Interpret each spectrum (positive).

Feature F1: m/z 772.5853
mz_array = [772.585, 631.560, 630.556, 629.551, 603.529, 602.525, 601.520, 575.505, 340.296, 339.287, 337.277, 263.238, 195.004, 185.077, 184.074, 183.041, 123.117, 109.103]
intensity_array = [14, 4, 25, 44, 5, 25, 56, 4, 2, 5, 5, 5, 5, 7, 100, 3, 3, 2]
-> Ion formula C43H83NO8P+; adduct and structure open. RT 11.7 min.
Peak assignments: 184.074 C5H15NO4P+; 263.238 C18H31O+; 601.520 C39H69O4+; 629.551 C41H73O4+; 630.556 C41H74O4+•; 772.585 C43H83NO8P+ (precursor)

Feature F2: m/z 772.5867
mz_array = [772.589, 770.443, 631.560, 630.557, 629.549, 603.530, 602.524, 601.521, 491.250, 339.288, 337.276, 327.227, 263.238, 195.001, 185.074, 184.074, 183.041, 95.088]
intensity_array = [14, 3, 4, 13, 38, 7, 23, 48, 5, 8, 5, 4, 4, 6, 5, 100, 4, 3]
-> Ion formula C43H83NO8P+; adduct and structure open. RT 12.2 min.
Peak assignments: 183.041 C5H12O5P+; 184.074 C5H15NO4P+; 339.288 C21H39O3+; 601.521 C39H69O4+; 629.549 C41H73O4+; 630.557 C37H77NO4P+; 772.589 C43H83NO8P+ (precursor)

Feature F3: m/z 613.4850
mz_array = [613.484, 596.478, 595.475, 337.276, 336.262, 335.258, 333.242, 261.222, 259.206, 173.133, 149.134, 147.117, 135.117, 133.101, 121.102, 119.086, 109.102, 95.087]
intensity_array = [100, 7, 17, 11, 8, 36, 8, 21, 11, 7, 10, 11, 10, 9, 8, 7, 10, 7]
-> Likely formula C39H64O5 ([M+H]+, ion C39H65O5+). RT 10.2 min.
Peak assignments: 119.086 C9H11+; 121.102 C9H13+; 133.101 C10H13+; 135.117 C10H15+; 147.117 C11H15+; 173.133 C13H17+; 259.206 C18H27O+; 261.222 C18H29O+; 333.242 C21H33O3+; 335.258 C21H35O3+; 595.475 C39H63O4+; 613.484 C39H65O5+ (precursor)

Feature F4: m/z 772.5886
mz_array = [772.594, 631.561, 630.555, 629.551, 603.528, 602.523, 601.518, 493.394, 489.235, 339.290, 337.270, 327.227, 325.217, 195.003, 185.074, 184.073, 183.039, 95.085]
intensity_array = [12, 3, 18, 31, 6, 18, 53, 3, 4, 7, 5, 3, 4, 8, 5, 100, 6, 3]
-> Ion formula C43H83NO8P+; adduct and structure open. RT 12.1 min.
Peak assignments: 184.073 C5H15NO4P+; 339.290 C21H39O3+; 601.518 C39H69O4+; 629.551 C41H73O4+; 772.594 C43H83NO8P+ (precursor)

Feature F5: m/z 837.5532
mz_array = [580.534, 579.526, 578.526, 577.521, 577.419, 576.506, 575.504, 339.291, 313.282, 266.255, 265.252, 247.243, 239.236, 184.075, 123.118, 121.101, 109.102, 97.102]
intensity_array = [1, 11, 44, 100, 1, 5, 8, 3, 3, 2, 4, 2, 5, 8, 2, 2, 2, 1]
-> Likely formula C43H81O13P ([M+H]+, ion C43H82O13P+). RT 10.1 min.
Peak assignments: 239.236 C16H31O+; 265.252 C18H33O+; 575.504 C37H67O4+; 577.521 C37H69O4+

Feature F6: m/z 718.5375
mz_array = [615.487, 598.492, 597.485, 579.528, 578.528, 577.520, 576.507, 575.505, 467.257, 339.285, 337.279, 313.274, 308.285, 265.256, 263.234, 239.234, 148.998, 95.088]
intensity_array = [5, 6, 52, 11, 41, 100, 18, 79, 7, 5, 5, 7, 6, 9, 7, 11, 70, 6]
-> [M+H]+ of PE 34:1, C39H76NO8P (rule-based lipid annotation). RT 11.6 min.
Peak assignments: 313.274 C19H37O3+; 575.505 C37H67O4+; 577.520 C37H69O4+; 578.528 C33H73NO4P+; 597.485 C32H70O7P+

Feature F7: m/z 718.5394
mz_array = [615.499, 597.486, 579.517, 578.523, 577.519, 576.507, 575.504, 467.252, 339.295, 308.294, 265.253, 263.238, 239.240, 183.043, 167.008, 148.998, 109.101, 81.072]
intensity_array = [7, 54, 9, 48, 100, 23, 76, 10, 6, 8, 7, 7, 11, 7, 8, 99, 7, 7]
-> Level 3: PE 34:1 | C39H76NO8P | [M+H]+. RT 11.6 min.
Peak assignments: 109.101 C8H13+; 183.043 C5H12O5P+; 263.238 C18H31O+; 265.253 C18H33O+; 575.504 C37H67O4+; 577.519 C37H69O4+; 597.486 C32H70O7P+; 615.499 C39H67O5+

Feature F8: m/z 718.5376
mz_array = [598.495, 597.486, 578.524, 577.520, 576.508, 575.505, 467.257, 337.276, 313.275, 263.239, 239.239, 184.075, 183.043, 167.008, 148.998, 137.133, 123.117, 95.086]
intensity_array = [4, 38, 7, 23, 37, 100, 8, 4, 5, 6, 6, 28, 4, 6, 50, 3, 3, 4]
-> Ion formula C39H77NO8P+; adduct and structure open. Class: Glycerophospholipids. RT 10.4 min.
Peak assignments: 313.275 C19H37O3+; 575.505 C37H67O4+; 577.520 C37H69O4+; 597.486 C32H70O7P+; 598.495 C35H69NO4P+

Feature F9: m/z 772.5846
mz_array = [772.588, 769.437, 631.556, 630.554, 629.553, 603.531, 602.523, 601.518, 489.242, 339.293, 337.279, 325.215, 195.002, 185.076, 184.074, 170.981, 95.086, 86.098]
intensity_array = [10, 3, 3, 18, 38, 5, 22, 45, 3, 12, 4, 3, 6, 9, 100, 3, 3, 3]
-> Ion formula C43H83NO8P+; adduct and structure open. Class: Glycerophospholipids. RT 12.1 min.
Peak assignments: 184.074 C5H15NO4P+; 339.293 C24H37N+•; 601.518 C39H69O4+; 629.553 C41H73O4+; 772.588 C43H83NO8P+ (precursor)

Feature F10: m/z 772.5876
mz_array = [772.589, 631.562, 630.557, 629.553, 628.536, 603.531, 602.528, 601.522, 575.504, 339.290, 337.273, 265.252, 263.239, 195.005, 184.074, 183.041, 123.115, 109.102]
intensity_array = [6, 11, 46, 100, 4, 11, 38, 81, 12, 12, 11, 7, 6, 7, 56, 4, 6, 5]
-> Ion formula C43H83NO8P+; adduct and structure open. Class: Glycerophospholipids. RT 10.9 min.
Peak assignments: 109.102 C8H13+; 183.041 C5H12O5P+; 184.074 C5H15NO4P+; 195.005 C5H8O6P+; 265.252 C18H33O+; 337.273 C21H37O3+; 339.290 C21H39O3+; 575.504 C37H67O4+; 629.553 C41H73O4+; 772.589 C43H83NO8P+ (precursor)

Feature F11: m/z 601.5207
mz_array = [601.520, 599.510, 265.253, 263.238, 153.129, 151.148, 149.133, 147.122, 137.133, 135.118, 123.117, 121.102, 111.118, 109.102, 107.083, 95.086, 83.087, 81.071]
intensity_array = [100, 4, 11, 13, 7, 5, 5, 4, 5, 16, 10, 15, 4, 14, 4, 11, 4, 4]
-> Likely formula C39H70O5 ([M+H-H2O]+, ion C39H69O4+). RT 11.1 min.
Peak assignments: 81.071 C6H9+; 95.086 C7H11+; 109.102 C8H13+; 111.118 C8H15+; 121.102 C9H13+; 123.117 C9H15+; 135.118 C10H15+; 137.133 C10H17+; 149.133 C11H17+; 151.148 C11H19+; 263.238 C18H31O+; 265.253 C18H33O+; 601.520 C39H69O4+ (precursor)

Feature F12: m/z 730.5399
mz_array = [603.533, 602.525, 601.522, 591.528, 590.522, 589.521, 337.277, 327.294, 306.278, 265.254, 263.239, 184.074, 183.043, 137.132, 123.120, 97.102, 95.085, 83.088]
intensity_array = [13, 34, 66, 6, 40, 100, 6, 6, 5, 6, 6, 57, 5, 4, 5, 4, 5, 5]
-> Ion formula C40H77NO8P+; adduct and structure open. Class: Glycerophospholipids. RT 10.3 min.
Peak assignments: 95.085 C7H11+; 137.132 C10H17+; 183.043 C5H12O5P+; 184.074 C5H15NO4P+; 265.254 C18H33O+; 589.521 C38H69O4+; 601.522 C39H69O4+; 603.533 C39H71O4+

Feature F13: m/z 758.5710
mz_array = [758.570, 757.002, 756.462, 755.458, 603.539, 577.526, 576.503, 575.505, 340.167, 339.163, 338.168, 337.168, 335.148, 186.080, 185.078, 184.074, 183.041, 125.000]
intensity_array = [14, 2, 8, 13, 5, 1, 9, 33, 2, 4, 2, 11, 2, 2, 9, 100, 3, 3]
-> phosphatidylcholine; PC 34:2; C42H80NO8P; [M+H]+. Sum composition; the individual chains are not resolved. RT 11.6 min.
Peak assignments: 184.074 C5H15NO4P+; 575.505 C37H67O4+; 758.570 C42H81NO8P+ (precursor)

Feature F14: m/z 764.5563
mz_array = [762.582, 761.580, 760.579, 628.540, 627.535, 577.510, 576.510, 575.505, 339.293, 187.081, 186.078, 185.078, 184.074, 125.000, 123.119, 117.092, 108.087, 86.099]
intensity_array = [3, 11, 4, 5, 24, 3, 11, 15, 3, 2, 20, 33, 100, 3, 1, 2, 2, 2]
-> Lipid: PC O-36:6 (C44H78NO7P, [M+H]+). RT 10.1 min.
Peak assignments: 184.074 C5H15NO4P+; 575.505 C37H67O4+; 576.510 C33H71NO4P+; 627.535 C41H71O4+

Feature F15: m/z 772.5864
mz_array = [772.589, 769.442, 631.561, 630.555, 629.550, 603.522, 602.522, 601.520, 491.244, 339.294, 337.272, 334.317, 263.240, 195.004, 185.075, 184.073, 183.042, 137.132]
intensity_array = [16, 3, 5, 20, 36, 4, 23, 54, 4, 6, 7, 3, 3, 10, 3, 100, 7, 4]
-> Ion formula C43H83NO8P+; adduct and structure open. RT 12.2 min.
Peak assignments: 183.042 C5H12O5P+; 184.073 C5H15NO4P+; 601.520 C39H69O4+; 629.550 C41H73O4+; 772.589 C43H83NO8P+ (precursor)

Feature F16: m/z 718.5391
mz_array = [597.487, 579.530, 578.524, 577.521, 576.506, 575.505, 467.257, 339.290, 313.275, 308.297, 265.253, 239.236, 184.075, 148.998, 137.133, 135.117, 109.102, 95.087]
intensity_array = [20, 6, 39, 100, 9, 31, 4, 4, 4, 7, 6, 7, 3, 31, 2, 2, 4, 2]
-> Lipid: PE 34:1 (C39H76NO8P, [M+H]+). Only the total of carbons and double bonds is known. RT 11.1 min.
Peak assignments: 109.102 C8H13+; 265.253 C18H33O+; 313.275 C19H37O3+; 339.290 C21H39O3+; 575.505 C37H67O4+; 577.521 C37H69O4+; 597.487 C32H70O7P+

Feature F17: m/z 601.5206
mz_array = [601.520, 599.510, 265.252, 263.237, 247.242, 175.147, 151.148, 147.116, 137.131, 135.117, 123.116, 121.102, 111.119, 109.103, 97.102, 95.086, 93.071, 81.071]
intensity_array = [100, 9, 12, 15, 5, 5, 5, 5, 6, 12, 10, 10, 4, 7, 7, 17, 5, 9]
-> Likely formula C39H70O5 ([M+H-H2O]+, ion C39H69O4+). RT 11.3 min.
Peak assignments: 93.071 C7H9+; 95.086 C7H11+; 97.102 C7H13+; 123.116 C9H15+; 135.117 C10H15+; 147.116 C11H15+; 151.148 C11H19+; 175.147 C13H19+; 247.242 C18H31+; 263.237 C18H31O+; 265.252 C18H33O+; 601.520 C39H69O4+ (precursor)

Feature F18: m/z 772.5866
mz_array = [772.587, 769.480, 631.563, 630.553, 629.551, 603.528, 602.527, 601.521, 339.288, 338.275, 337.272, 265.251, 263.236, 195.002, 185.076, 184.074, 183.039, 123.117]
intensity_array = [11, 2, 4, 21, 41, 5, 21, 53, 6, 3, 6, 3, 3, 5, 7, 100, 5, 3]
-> Ion formula C43H83NO8P+; adduct and structure open. Class: Glycerophospholipids. RT 11.7 min.
Peak assignments: 184.074 C5H15NO4P+; 601.521 C39H69O4+; 629.551 C41H73O4+; 772.587 C43H83NO8P+ (precursor)

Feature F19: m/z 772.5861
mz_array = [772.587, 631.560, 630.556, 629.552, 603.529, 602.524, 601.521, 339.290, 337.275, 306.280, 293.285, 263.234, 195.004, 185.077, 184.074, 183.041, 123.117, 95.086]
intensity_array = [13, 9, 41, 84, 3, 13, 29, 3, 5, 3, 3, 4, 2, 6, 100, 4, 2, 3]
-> Ion formula C43H83NO8P+; adduct and structure open. RT 11.2 min.
Peak assignments: 184.074 C5H15NO4P+; 337.275 C21H37O3+; 601.521 C39H69O4+; 629.552 C41H73O4+; 772.587 C43H83NO8P+ (precursor)

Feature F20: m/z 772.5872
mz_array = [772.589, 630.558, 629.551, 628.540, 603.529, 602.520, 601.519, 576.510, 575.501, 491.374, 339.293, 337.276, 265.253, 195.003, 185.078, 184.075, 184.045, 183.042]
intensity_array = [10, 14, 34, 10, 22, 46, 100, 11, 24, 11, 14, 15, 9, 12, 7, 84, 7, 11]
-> Level 4: C43H83NO8P+. RT 10.8 min.
Peak assignments: 183.042 C5H12O5P+; 265.253 C18H33O+; 339.293 C24H37N+•; 491.374 C30H51O5+; 575.501 C37H67O4+; 576.510 C33H71NO4P+; 601.519 C39H69O4+; 629.551 C41H73O4+; 772.589 C43H83NO8P+ (precursor)

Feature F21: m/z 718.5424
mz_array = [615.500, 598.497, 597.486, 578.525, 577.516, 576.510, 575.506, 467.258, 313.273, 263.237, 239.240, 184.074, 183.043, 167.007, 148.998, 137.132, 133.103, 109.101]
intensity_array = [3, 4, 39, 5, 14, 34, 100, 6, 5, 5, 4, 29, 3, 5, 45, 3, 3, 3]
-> Ion formula C39H77NO8P+; adduct and structure open. RT 10.4 min.
Peak assignments: 184.074 C5H15NO4P+; 263.237 C18H31O+; 313.273 C19H37O3+; 575.506 C37H67O4+; 597.486 C32H70O7P+

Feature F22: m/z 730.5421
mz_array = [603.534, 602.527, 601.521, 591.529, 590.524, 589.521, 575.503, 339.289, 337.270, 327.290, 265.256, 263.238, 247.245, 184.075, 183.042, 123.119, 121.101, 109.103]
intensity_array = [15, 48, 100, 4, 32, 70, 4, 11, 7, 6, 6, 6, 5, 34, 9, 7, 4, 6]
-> Ion formula C40H77NO8P+; adduct and structure open. RT 10.3 min.
Peak assignments: 183.042 C5H12O5P+; 327.290 C20H39O3+; 339.289 C21H39O3+; 589.521 C38H69O4+; 601.521 C39H69O4+; 603.534 C39H71O4+

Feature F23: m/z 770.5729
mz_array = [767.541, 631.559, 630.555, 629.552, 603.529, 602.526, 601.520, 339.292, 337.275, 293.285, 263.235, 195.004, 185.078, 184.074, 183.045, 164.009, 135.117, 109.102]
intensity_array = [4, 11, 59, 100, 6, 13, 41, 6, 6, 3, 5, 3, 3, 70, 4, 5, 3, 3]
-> Ion formula C43H81NO8P+; adduct and structure open. RT 11.0 min.
Peak assignments: 183.045 C12H7O2+; 184.074 C5H15NO4P+; 337.275 C21H37O3+; 601.520 C39H69O4+; 629.552 C41H73O4+

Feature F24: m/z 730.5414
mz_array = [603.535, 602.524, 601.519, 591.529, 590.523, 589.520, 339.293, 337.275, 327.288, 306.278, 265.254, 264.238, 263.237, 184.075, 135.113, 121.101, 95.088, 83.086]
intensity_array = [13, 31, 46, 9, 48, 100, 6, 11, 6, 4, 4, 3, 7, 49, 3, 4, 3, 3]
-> Ion formula C40H77NO8P+; adduct and structure open. RT 10.2 min.
Peak assignments: 263.237 C18H31O+; 306.278 C20H36NO+; 337.275 C21H37O3+; 589.520 C38H69O4+; 601.519 C39H69O4+; 603.535 C39H71O4+

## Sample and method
Source given for the study: food metagenome
Mass spectrometer: maXis
Preparation in this study: Food samples extracted following Global FoodOmics protocol; analysed by untargeted LC-MS/MS on a maXis qTOF instrument; injection volume and dilution vary.
Sample metadata: method: dilution 1x; material: Garden nasturtium leaf
Project: GFOP - subsets - Qemistree
